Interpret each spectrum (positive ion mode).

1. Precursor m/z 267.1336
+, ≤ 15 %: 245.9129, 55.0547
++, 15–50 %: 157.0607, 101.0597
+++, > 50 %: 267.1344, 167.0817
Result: The ion is C13H19N2O4+. This ion alone may not settle the call. Confidence 0.98. Elutes at 0.9 min.
Assigned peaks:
- m/z 267.1344 C13H19N2O4+ precursor
- m/z 167.0817 C8H11N2O2+ (C5H8O2 lost)
- m/z 157.0607 C6H9N2O3+ (C7H10O lost)
- m/z 101.0597 C5H9O2+ (C8H10N2O2 lost)
- m/z 55.0547 C4H7+

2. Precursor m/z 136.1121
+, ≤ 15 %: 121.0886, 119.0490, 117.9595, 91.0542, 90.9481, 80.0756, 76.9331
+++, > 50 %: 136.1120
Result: The ion is C9H14N+. Confidence 1.00. Elutes at 1.1 min.
Assigned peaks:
- m/z 136.1120 C9H14N+ precursor
- m/z 121.0886 C8H11N+•
- m/z 91.0542 C7H7+ (C2H7N lost)

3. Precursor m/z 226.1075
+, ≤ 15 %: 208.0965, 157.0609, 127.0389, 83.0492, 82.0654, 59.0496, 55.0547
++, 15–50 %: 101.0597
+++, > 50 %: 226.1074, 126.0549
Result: Best ion formula, uncertain: C11H16NO4+. Confidence 0.63. Elutes at 0.8 min.
Assigned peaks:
- m/z 226.1074 C11H16NO4+ precursor
- m/z 208.0965 C11H14NO3+ (H2O lost)
- m/z 126.0549 C6H8NO2+ (C5H8O2 lost)
- m/z 101.0597 C5H9O2+ (C6H7NO2 lost)
- m/z 83.0492 C5H7O+ (C6H9NO3 lost)
- m/z 59.0496 C3H7O+ (C8H9NO3 lost)
- m/z 55.0547 C4H7+ (C7H9NO4 lost)
Chance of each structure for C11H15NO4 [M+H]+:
- 5-(3-hydroxy-2-methyl-4-oxo-1-pyridinyl)pentanoic acid, Cc1c(O)c(=O)ccn1CCCCC(=O)O: 35%
- none of these: 65%

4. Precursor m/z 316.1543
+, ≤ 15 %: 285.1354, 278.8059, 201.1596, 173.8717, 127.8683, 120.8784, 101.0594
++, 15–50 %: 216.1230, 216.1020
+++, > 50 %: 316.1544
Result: The ion is C18H22NO4+. Confidence 0.98. Elutes at 1.4 min.
Assigned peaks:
- m/z 316.1544 C18H22NO4+ precursor
- m/z 285.1354 C17H19NO3+•
- m/z 216.1230 C10H18NO4+ (C8H4 lost)
- m/z 216.1020 C13H14NO2+ (C5H8O2 lost)
- m/z 101.0594 C5H9O2+

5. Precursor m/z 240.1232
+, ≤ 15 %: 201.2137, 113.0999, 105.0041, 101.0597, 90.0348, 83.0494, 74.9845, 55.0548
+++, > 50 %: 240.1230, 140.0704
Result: The ion is C12H18NO4+. Confidence 0.99. Elutes at 1.2 min.
Assigned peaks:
- m/z 240.1230 C12H18NO4+ precursor
- m/z 140.0704 C7H10NO2+ (C5H8O2 lost)
- m/z 101.0597 C5H9O2+ (C7H9NO2 lost)
- m/z 83.0494 C5H7O+ (C7H11NO3 lost)
- m/z 55.0548 C4H7+ (C8H11NO4 lost)
Chance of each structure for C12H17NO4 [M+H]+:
- CCc1c(O)c(=O)ccn1CCCCC(=O)O (in silico): 17%
- none of these: 83%

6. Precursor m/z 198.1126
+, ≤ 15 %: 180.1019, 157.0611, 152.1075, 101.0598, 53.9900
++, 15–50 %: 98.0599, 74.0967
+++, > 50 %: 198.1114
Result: The ion is C10H16NO3+. Confidence 1.00. Elutes at 1.0 min.
Assigned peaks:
- m/z 198.1114 C10H16NO3+ precursor
- m/z 180.1019 C10H14NO2+ (H2O lost)
- m/z 152.1075 C9H14NO+ (CH2O2 lost)
- m/z 101.0598 C5H9O2+ (C5H7NO lost)
- m/z 98.0599 C5H8NO+ (C5H8O2 lost)
- m/z 74.0967 C4H12N+ (C6H4O3 lost)

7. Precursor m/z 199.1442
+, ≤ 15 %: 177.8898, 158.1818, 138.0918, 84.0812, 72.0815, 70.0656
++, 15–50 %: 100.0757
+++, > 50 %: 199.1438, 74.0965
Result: The ion is C10H19N2O2+. Confidence 0.99. Elutes at 0.8 min.
Assigned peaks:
- m/z 199.1438 C10H19N2O2+ precursor
- m/z 138.0918 C8H12NO+ (C2H7NO lost)
- m/z 100.0757 C5H10NO+ (C5H9NO lost)
- m/z 84.0812 C5H10N+ (C5H9NO2 lost)
- m/z 74.0965 C4H12N+ (C6H7NO2 lost)
- m/z 72.0815 C4H10N+ (C6H9NO2 lost)
- m/z 70.0656 C4H8N+ (C6H11NO2 lost)
Chance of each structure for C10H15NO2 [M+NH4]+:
- Etilefrine, CCNCC(O)c1cccc(O)c1: 23%
- none of these: 77%

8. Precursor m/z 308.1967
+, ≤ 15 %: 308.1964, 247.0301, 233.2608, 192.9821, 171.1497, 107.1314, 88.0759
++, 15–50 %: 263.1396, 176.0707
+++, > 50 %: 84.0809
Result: The ion is C16H26N3O3+. Confidence 0.98. Elutes at 2.1 min.
Assigned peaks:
- m/z 308.1964 C16H26N3O3+ precursor
- m/z 263.1396 C14H19N2O3+ (C2H7N lost)
- m/z 176.0707 C10H10NO2+ (C6H16N2O lost)
- m/z 171.1497 C9H19N2O+ (C7H7NO2 lost)
- m/z 88.0759 C4H10NO+
- m/z 84.0809 C5H10N+

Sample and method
Sample origin: Rattus
MS platform: Q Exactive
Preparation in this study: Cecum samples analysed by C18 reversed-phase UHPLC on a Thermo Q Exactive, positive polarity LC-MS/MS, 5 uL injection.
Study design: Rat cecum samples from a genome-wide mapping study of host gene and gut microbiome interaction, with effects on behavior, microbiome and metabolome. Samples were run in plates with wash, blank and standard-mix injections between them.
Material: cecum
Method: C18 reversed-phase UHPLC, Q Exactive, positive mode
Dataset: SEED - Rat Cecum
